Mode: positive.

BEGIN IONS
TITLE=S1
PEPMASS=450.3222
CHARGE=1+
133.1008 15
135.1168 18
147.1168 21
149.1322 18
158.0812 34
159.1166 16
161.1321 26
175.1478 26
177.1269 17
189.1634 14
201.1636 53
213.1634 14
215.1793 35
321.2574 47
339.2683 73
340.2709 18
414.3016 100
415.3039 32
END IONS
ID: The ion is C26H44NO5+. Class: Steroids and steroid derivatives. Possibly formed in the source. Estimated probability 1.00. Observed at 7.3 min.
Peaks:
- 414.3016 C26H40NO3+ (2 H2O lost)
- 339.2683 C24H35O+
- 321.2574 C24H33+
- 215.1793 C16H23+
- 213.1634 C16H21+
- 201.1636 C15H21+
- 189.1634 C14H21+
- 177.1269 C12H17O+
- 175.1478 C13H19+
- 161.1321 C12H17+
- 159.1166 C12H15+
- 158.0812 C7H12NO3+
- 149.1322 C11H17+
- 147.1168 C11H15+
- 135.1168 C10H15+
- 133.1008 C10H13+

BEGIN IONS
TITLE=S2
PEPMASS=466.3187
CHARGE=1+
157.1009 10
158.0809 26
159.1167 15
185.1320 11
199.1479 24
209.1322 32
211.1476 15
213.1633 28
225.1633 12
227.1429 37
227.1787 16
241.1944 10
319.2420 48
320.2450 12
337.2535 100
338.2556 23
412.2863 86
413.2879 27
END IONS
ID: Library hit: glycocholic acid; C26H43NO6; [M+H]+; CC(CCC(=O)NCC(=O)O)C1CCC2C3C(O)CC4CC(O)CCC4(C)C3CC(O)C12C. Compound class: Steroids and steroid derivatives. Observed at 6.4 min.
Peaks:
- 412.2863 C26H38NO3+ (3 H2O lost)
- 337.2535 C24H33O+
- 319.2420 C24H31+
- 241.1944 C18H25+
- 227.1787 C17H23+
- 227.1429 C16H19O+
- 225.1633 C17H21+
- 213.1633 C16H21+
- 211.1476 C16H19+
- 209.1322 C16H17+
- 199.1479 C15H19+
- 185.1320 C14H17+
- 159.1167 C12H15+
- 158.0809 C7H12NO3+ (piece *C(C)CCC(=O)NCC(=O)O)
- 157.1009 C12H13+

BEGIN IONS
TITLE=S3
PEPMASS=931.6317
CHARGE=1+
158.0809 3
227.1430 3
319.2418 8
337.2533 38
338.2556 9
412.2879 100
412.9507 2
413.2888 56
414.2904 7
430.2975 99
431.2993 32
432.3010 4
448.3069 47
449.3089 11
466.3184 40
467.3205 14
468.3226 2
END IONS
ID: The ion is C52H87N2O12+. Class: Steroids and steroid derivatives. Estimated probability 1.00. Observed at 6.4 min.
Peaks:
- 448.3069 C26H42NO5+
- 337.2533 C24H33O+
- 319.2418 C24H31+

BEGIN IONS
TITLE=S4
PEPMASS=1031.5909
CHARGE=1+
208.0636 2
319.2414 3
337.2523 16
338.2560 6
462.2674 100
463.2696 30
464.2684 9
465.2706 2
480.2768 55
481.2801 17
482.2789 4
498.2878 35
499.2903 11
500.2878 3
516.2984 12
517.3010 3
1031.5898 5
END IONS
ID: The ion is C52H91N2O14S2+. Class: Steroids and steroid derivatives. Estimated probability 1.00. Observed at 5.9 min.

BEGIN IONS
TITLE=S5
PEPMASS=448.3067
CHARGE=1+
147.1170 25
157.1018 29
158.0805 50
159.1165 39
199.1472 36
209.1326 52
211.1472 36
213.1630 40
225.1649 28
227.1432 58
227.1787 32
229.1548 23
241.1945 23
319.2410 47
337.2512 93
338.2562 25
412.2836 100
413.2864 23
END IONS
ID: The ion is C26H42NO5+. Class: Steroids and steroid derivatives. Estimated probability 1.00. Observed at 6.4 min.
Peaks:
- 412.2836 C26H38NO3+ (2 H2O lost)
- 337.2512 C24H33O+
- 319.2410 C24H31+
- 241.1945 C18H25+
- 227.1787 C17H23+
- 227.1432 C16H19O+
- 225.1649 C17H21+
- 213.1630 C16H21+
- 211.1472 C16H19+
- 209.1326 C16H17+
- 199.1472 C15H19+
- 159.1165 C12H15+
- 158.0805 C7H12NO3+
- 157.1018 C12H13+
- 147.1170 C11H15+

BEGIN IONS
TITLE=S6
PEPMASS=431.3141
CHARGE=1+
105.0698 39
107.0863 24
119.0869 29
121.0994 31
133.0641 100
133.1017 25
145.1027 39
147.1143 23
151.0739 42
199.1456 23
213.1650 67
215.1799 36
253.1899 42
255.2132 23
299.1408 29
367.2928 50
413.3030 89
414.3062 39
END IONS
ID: The ion is C27H43O4+. Estimated probability 0.99. Observed at 7.6 min.
Peaks:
- 413.3030 C27H41O3+ (H2O lost)
- 215.1799 C16H23+
- 213.1650 C16H21+
- 199.1456 C15H19+
- 151.0739 C9H11O2+
- 133.1017 C10H13+
- 133.0641 C9H9O+
- 121.0994 C9H13+
- 107.0863 C8H11+
- 105.0698 C8H9+

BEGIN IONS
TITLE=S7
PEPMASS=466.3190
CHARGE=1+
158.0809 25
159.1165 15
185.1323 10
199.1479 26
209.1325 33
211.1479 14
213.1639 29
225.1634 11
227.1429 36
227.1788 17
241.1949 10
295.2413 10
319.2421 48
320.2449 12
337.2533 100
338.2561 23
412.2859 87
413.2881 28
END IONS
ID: Neutral formula C26H43NO6 ([M+H]+); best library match glycocholic acid, SMILES CC(CCC(=O)NCC(=O)O)C1CCC2C3C(O)CC4CC(O)CCC4(C)C3CC(O)C12C. (Steroids and steroid derivatives). Observed at 6.4 min.
Peaks:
- 412.2859 C26H38NO3+ (3 H2O lost)
- 337.2533 C24H33O+
- 319.2421 C24H31+
- 241.1949 C18H25+
- 227.1788 C17H23+
- 227.1429 C16H19O+
- 225.1634 C17H21+
- 213.1639 C16H21+
- 211.1479 C16H19+
- 209.1325 C16H17+
- 199.1479 C15H19+
- 185.1323 C14H17+
- 159.1165 C12H15+
- 158.0809 C7H12NO3+ (piece *C(C)CCC(=O)NCC(=O)O)

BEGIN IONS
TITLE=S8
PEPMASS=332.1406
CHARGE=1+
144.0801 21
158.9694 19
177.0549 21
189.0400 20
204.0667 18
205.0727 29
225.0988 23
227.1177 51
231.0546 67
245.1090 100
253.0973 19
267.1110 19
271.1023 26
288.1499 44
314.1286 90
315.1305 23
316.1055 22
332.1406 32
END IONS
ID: Ion C17H19FN3O3+, likely [M+H]+ of C17H18FN3O3; structure open. Class: Quinolines and derivatives. Estimated probability 1.00. Observed at 5.4 min.
Peaks:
- 332.1406 precursor
- 316.1055 C16H15FN3O3+ (CH4 lost)
- 314.1286 C17H17FN3O2+ (H2O lost)
- 288.1499 C16H19FN3O+ (CO2 lost)
- 231.0546 C12H8FN2O2+
- 204.0667 C11H10NO3+
- 177.0549 C10H9O3+

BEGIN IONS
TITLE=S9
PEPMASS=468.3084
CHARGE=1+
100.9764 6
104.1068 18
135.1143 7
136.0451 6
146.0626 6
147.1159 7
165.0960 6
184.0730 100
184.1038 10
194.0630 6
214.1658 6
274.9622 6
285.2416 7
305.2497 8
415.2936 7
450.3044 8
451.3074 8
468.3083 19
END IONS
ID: [M+H]+ of LPC 14:0, C22H46NO7P (rule-based lipid annotation). The spectrum gives chain length, not branching or attachment site. Observed at 8.2 min.
Peaks:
- 468.3083 precursor
- 305.2497 C20H33O2+
- 285.2416 C17H33O3+
- 184.0730 C5H15NO4P+
- 147.1159 C11H15+
- 104.1068 C5H14NO+

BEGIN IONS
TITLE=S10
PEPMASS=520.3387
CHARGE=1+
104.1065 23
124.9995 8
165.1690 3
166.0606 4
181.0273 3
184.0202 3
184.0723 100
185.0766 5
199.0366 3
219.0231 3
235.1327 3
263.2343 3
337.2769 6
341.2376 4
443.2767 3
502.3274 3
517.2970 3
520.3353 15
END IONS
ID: LPC 18:2, C26H50NO7P, [M+H]+; lysophosphatidylcholine by its class-specific fragments. Observed at 8.8 min.
Peaks:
- 520.3353 precursor
- 184.0723 C5H15NO4P+
- 166.0606 C5H13NO3P+
- 124.9995 C2H6O4P+
- 104.1065 C5H14NO+

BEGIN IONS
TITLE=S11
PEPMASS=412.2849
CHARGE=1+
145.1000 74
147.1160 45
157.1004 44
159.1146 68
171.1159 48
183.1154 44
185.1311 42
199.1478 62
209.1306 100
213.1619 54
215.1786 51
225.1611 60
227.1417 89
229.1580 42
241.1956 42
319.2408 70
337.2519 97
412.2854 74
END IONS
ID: The ion is C26H38NO3+. Class: Steroids and steroid derivatives. Possibly formed in the source. Estimated probability 0.99. Observed at 6.4 min.
Peaks:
- 412.2854 precursor
- 337.2519 C24H33O+ (C2H5NO2 lost)
- 319.2408 C24H31+ (C2H7NO3 lost)
- 241.1956 C18H25+
- 229.1580 C16H21O+
- 227.1417 C16H19O+
- 225.1611 C17H21+
- 215.1786 C16H23+
- 213.1619 C16H21+
- 209.1306 C16H17+
- 199.1478 C15H19+
- 185.1311 C14H17+
- 183.1154 C14H15+
- 171.1159 C13H15+
- 159.1146 C12H15+
- 157.1004 C12H13+
- 147.1160 C11H15+
- 145.1000 C11H13+

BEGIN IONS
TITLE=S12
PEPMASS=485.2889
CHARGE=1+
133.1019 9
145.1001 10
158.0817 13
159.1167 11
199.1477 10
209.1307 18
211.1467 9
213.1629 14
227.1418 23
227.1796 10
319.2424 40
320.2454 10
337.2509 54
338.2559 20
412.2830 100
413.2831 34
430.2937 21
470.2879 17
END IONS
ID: The ion is C27H42NaO6+. This ion alone may not settle the call. Estimated probability 0.90. Observed at 6.5 min.
Peaks:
- 319.2424 C24H31+
- 227.1796 C17H23+
- 199.1477 C15H19+
- 159.1167 C12H15+
- 145.1001 C11H13+
- 133.1019 C10H13+

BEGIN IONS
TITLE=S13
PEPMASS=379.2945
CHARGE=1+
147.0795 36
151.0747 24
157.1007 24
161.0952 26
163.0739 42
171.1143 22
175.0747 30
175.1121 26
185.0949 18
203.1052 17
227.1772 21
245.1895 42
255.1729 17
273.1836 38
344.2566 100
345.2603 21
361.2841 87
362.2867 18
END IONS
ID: Ion formula probably C22H39N2O3+. Estimated probability 0.54. Observed at 6.5 min.
Peaks:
- 361.2841 C22H37N2O2+ (H2O lost)
- 344.2566 C22H34NO2+ (H2O + NH3 lost)
- 245.1895 C17H25O+
- 227.1772 C12H23N2O2+
- 203.1052 C13H15O2+
- 185.0949 C13H13O+
- 175.1121 C12H15O+
- 175.0747 C11H11O2+
- 163.0739 C10H11O2+
- 161.0952 C11H13O+
- 157.1007 C12H13+
- 151.0747 C9H11O2+
- 147.0795 C10H11O+

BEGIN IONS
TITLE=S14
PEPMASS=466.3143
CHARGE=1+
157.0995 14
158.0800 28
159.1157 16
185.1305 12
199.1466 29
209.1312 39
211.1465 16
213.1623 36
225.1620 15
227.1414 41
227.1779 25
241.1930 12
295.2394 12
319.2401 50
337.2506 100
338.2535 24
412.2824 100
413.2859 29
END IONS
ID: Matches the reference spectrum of glycocholic acid. Formula C26H43NO6, ion [M+H]+, structure CC(CCC(=O)NCC(=O)O)C1CCC2C3C(O)CC4CC(O)CCC4(C)C3CC(O)C12C. Class: Steroids and steroid derivatives. Observed at 6.5 min.
Peaks:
- 412.2824 C26H38NO3+ (3 H2O lost)
- 337.2506 C24H33O+
- 319.2401 C24H31+
- 241.1930 C18H25+
- 227.1779 C17H23+
- 227.1414 C16H19O+
- 225.1620 C17H21+
- 213.1623 C16H21+
- 211.1465 C16H19+
- 209.1312 C16H17+
- 199.1466 C15H19+
- 185.1305 C14H17+
- 159.1157 C12H15+
- 158.0800 C7H12NO3+ (piece *C(C)CCC(=O)NCC(=O)O)
- 157.0995 C12H13+

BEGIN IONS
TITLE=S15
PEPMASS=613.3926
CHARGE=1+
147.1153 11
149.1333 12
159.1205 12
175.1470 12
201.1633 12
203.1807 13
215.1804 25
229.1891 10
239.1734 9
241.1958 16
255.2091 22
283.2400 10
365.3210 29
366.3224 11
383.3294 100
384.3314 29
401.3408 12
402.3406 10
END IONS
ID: Ion C33H57O10+, likely [M+H]+ of C33H56O10; structure open. Class: Steroids and steroid derivatives. Estimated probability 0.94. Observed at 7.2 min.
Peaks:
- 401.3408 C27H45O2+
- 383.3294 C27H43O+
- 283.2400 C21H31+
- 255.2091 C19H27+
- 241.1958 C18H25+
- 215.1804 C16H23+
- 203.1807 C15H23+
- 201.1633 C15H21+
- 175.1470 C13H19+
- 149.1333 C11H17+
- 147.1153 C11H15+

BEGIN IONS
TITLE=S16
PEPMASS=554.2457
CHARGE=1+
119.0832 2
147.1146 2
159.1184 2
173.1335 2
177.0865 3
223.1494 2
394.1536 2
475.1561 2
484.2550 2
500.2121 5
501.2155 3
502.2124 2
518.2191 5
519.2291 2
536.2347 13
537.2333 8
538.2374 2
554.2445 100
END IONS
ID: C26H30F2N9O3+ fits the precursor and fragments; [M+H]+ of C26H29F2N9O3. Structure not assigned. Observed at 5.9 min.
Peaks:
- 554.2445 precursor
- 536.2347 C26H28F2N9O2+ (H2O lost)
- 518.2191 C26H26F2N9O+ (2 H2O lost)
- 500.2121 C26H24F2N9+ (3 H2O lost)
- 484.2550 C26H30N9O+ (F2O2 lost)
- 177.0865 C7H9N6+
- 159.1184 C9H16FO+

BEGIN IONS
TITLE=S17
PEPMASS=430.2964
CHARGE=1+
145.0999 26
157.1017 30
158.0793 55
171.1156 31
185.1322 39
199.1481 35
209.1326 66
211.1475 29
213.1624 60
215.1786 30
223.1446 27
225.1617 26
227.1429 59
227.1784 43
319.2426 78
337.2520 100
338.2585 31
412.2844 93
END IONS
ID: The ion is C26H40NO4+. Class: Steroids and steroid derivatives. Estimated probability 1.00. Observed at 6.4 min.
Peaks:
- 412.2844 C26H38NO3+ (H2O lost)
- 337.2520 C24H33O+ (C2H7NO3 lost)
- 319.2426 C24H31+
- 227.1784 C17H23+
- 227.1429 C16H19O+
- 225.1617 C17H21+
- 215.1786 C16H23+
- 213.1624 C16H21+
- 211.1475 C16H19+
- 209.1326 C16H17+
- 199.1481 C15H19+
- 185.1322 C14H17+
- 171.1156 C13H15+
- 158.0793 C7H12NO3+
- 157.1017 C12H13+
- 145.0999 C11H13+

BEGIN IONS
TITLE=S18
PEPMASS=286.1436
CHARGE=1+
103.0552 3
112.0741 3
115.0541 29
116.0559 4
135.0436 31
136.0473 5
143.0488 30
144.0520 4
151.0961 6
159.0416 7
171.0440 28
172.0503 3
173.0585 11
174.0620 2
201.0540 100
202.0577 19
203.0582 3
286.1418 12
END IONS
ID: Level 2: Piperine | C17H19NO3 | [M+H]+ | O=C(C=CC=Cc1ccc2c(c1)OCO2)N1CCCCC1. Class: Alkaloids and derivatives. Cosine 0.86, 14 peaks. Observed at 7.6 min.
Peaks:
- 286.1418 precursor
- 201.0540 C12H9O3+ (piece *C(=O)C=CC=Cc1ccc2c(c1)OCO2)
- 173.0585 C11H9O2+ (piece *C=CC=Cc1ccc2c(c1)OCO2)
- 171.0440 C11H7O2+
- 143.0488 C10H7O+
- 135.0436 C8H7O2+
- 115.0541 C9H7+
- 112.0741 C6H10NO+ (piece *C(=O)N1CCCCC1)
- 103.0552 C8H7+

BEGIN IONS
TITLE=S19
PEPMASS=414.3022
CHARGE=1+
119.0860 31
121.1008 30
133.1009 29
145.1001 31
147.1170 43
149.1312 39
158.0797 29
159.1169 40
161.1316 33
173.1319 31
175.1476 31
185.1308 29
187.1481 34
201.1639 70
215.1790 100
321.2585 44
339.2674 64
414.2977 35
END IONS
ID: The ion is C26H40NO3+. Class: Steroids and steroid derivatives. Possibly formed in the source. Estimated probability 1.00. Observed at 7.3 min.
Peaks:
- 414.2977 precursor
- 339.2674 C24H35O+ (C2H5NO2 lost)
- 321.2585 C24H33+ (C2H7NO3 lost)
- 215.1790 C16H23+
- 201.1639 C15H21+
- 187.1481 C14H19+
- 185.1308 C14H17+
- 175.1476 C13H19+
- 173.1319 C13H17+
- 161.1316 C12H17+
- 159.1169 C12H15+
- 158.0797 C7H12NO3+
- 149.1312 C11H17+
- 147.1170 C11H15+
- 145.1001 C11H13+
- 133.1009 C10H13+
- 121.1008 C9H13+
- 119.0860 C9H11+

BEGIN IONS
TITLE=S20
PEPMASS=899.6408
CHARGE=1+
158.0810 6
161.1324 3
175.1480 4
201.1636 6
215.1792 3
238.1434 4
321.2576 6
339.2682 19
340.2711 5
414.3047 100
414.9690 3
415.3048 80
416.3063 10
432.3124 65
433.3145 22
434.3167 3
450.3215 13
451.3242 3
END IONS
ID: The ion is C52H87N2O10+. Class: Steroids and steroid derivatives. Estimated probability 1.00. Observed at 7.3 min.
Peaks:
- 450.3215 C26H44NO5+
- 415.3048 C23H43O6+
- 339.2682 C24H35O+
- 321.2576 C24H33+
- 201.1636 C15H21+
- 158.0810 C7H12NO3+

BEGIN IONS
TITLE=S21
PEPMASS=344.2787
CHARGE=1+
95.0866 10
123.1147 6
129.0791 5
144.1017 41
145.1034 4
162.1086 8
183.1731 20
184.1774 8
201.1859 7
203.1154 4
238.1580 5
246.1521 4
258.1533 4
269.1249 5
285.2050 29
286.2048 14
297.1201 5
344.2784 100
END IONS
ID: The ion is C19H38NO4+. Class: Fatty Acyls. Estimated probability 0.99. Observed at 7.6 min.
Peaks:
- 344.2784 precursor
- 285.2050 C16H29O4+ (C3H9N lost)
- 201.1859 C12H25O2+
- 183.1731 C12H23O+
- 144.1017 C7H14NO2+
- 123.1147 C9H15+
- 95.0866 C7H11+

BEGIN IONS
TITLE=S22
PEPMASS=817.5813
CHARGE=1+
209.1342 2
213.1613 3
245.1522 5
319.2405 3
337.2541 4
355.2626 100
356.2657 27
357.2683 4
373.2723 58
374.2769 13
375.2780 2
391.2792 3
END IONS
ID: The ion is C48H81O10+. Class: Steroids and steroid derivatives. Estimated probability 1.00. Observed at 7.1 min.
Ranked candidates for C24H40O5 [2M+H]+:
- cholic acid, CC(CCC(=O)O)C1CCC2C3C(O)CC4CC(O)CCC4(C)C3CC(O)C12C 0.30
- other 0.70
Peaks:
- 373.2723 C24H37O3+
- 355.2626 C24H35O2+
- 245.1522 C16H21O2+

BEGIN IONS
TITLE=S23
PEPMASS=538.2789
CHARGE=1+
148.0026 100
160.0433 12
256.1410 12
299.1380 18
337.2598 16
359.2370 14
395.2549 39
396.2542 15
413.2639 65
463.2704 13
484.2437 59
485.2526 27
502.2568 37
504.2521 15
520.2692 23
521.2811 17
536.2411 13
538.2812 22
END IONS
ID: Taurocholic acid, CC(CCC(=O)NCCS(=O)(=O)O)C1CCC2C3C(O)CC4CC(O)CCC4(C)C3CC(O)C12C or a close isomer (C26H45NO7S, [M+Na]+). Class: Steroids and steroid derivatives. Estimated probability 0.93. Observed at 6.0 min.
Ranked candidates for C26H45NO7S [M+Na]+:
- Taurocholic acid, CC(CCC(=O)NCCS(=O)(=O)O)C1CCC2C3C(O)CC4CC(O)CCC4(C)C3CC(O)C12C 0.28
- CC(CCC(=O)NCCS(=O)(=O)O)C1CCC2C3(O)CCC4CC(O)CCC4(C)C3CC(O)C12C 0.10
- CC(CCC(=O)NCCS(=O)(=O)O)C1CCC2C3CC(O)C4CC(O)CCC4(C)C3CC(O)C12C 0.05
- other 0.57
Peaks:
- 538.2812 precursor
- 520.2692 C26H43NNaO6S+ (H2O lost)
- 256.1410 C9H22NO7+
- 160.0433 C6H10NO2S+

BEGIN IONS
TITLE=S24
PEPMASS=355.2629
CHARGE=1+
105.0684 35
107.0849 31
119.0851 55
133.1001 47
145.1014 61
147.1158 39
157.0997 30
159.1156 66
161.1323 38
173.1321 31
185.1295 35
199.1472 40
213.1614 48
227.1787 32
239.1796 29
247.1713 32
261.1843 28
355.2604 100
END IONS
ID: The ion is C24H35O2+. Class: Steroids and steroid derivatives. Estimated probability 1.00. Observed at 7.1 min.
Peaks:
- 355.2604 precursor
- 261.1843 C17H25O2+ (C7H10 lost)
- 239.1796 C18H23+
- 227.1787 C17H23+
- 213.1614 C16H21+
- 199.1472 C15H19+
- 173.1321 C13H17+
- 161.1323 C12H17+
- 159.1156 C12H15+
- 157.0997 C12H13+
- 147.1158 C11H15+
- 145.1014 C11H13+
- 133.1001 C10H13+
- 119.0851 C9H11+
- 107.0849 C8H11+
- 105.0684 C8H9+

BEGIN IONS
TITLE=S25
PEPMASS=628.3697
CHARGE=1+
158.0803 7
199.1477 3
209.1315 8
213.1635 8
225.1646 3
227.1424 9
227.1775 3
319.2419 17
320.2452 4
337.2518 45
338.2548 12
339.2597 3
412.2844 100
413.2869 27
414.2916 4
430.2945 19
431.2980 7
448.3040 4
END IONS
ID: Ion C32H54NO11+, likely [M+H]+ of C32H53NO11; structure open. Class: Steroids and steroid derivatives. Estimated probability 0.98. Observed at 5.9 min.
Ranked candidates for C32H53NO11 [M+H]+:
- CC(CCC(=O)NCC(=O)O)C1CCC2C3C(O)CC4CC(OC5OC(CO)C(O)C(O)C5O)CCC4(C)C3CC(O)C12C (in silico) 0.18
- other 0.82
Peaks:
- 430.2945 C26H40NO4+
- 337.2518 C24H33O+
- 319.2419 C24H31+
- 227.1424 C16H19O+
- 213.1635 C16H21+
- 209.1315 C16H17+
- 158.0803 C7H12NO3+

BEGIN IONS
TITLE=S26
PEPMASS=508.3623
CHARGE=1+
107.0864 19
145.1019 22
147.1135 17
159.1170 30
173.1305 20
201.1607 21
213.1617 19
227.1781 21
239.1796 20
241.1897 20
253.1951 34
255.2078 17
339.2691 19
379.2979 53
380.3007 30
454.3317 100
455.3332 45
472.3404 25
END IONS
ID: Ion C29H50NO6+, likely [M+H]+ of C29H49NO6; structure open. Class: Steroids and steroid derivatives. Estimated probability 0.94. Observed at 7.5 min.
Ranked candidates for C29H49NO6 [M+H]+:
- CC(CCCC(C)C1CCC2C3C(O)CC4CC(O)CCC4(C)C3CC(O)C12C)C(=O)NCC(=O)O (in silico) 0.16
- other 0.84
Peaks:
- 472.3404 C29H46NO4+ (2 H2O lost)
- 454.3317 C29H44NO3+ (3 H2O lost)
- 380.3007 C19H42NO6+
- 379.2979 C27H39O+
- 255.2078 C19H27+
- 253.1951 C19H25+
- 239.1796 C18H23+
- 227.1781 C17H23+
- 213.1617 C16H21+
- 173.1305 C13H17+
- 159.1170 C12H15+
- 145.1019 C11H13+
- 107.0864 C8H11+

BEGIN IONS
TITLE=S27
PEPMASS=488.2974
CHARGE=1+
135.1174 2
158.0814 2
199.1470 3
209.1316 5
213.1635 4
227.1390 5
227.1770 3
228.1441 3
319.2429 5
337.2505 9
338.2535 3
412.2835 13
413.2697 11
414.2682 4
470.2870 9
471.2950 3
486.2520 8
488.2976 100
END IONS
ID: The ion is C26H43NNaO6+. Class: Steroids and steroid derivatives. Estimated probability 1.00. Observed at 6.5 min.
Peaks:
- 488.2976 precursor
- 470.2870 C26H41NNaO5+ (H2O lost)
- 413.2697 C26H37O4+ (H6NNaO2 lost)
- 319.2429 C24H31+
- 227.1390 C14H20NaO+
- 213.1635 C16H21+
- 158.0814 C7H12NO3+
- 135.1174 C10H15+

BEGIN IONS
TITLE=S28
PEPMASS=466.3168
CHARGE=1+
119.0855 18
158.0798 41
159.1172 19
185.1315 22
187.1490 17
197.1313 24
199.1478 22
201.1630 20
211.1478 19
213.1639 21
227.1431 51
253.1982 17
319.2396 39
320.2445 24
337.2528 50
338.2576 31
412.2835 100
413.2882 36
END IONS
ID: C26H43NO6, [M+H]+: glycocholic acid or an isomer (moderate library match). CC(CCC(=O)NCC(=O)O)C1CCC2C3C(O)CC4CC(O)CCC4(C)C3CC(O)C12C. Compound class: Lipids and lipid-like molecules > Steroids and steroid derivatives. Observed at 5.9 min.
Peaks:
- 412.2835 C26H38NO3+ (3 H2O lost)
- 337.2528 C24H33O+
- 320.2445 C16H34NO5+
- 319.2396 C24H31+
- 227.1431 C16H19O+
- 213.1639 C16H21+
- 211.1478 C16H19+
- 201.1630 C15H21+
- 199.1478 C15H19+
- 197.1313 C15H17+
- 187.1490 C14H19+
- 185.1315 C14H17+
- 159.1172 C12H15+
- 158.0798 C7H12NO3+
- 119.0855 C9H11+

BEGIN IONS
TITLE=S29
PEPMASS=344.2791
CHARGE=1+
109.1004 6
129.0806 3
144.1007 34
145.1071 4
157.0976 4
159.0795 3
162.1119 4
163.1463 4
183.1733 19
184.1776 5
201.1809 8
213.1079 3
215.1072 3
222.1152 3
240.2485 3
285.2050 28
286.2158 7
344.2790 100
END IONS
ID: The ion is C19H38NO4+. Class: Fatty Acyls. Estimated probability 0.99. Observed at 7.7 min.
Peaks:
- 344.2790 precursor
- 285.2050 C16H29O4+ (C3H9N lost)
- 183.1733 C12H23O+
- 163.1463 C12H19+
- 162.1119 C7H16NO3+
- 159.0795 C11H11O+
- 144.1007 C7H14NO2+
- 109.1004 C8H13+

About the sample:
Organisms in the study include: Homo sapiens, Rattus norvegicus
Mass spectrometer: maXis
Preparation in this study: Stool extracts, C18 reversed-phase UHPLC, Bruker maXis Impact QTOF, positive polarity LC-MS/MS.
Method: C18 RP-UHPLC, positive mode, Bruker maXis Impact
Material: stool
Data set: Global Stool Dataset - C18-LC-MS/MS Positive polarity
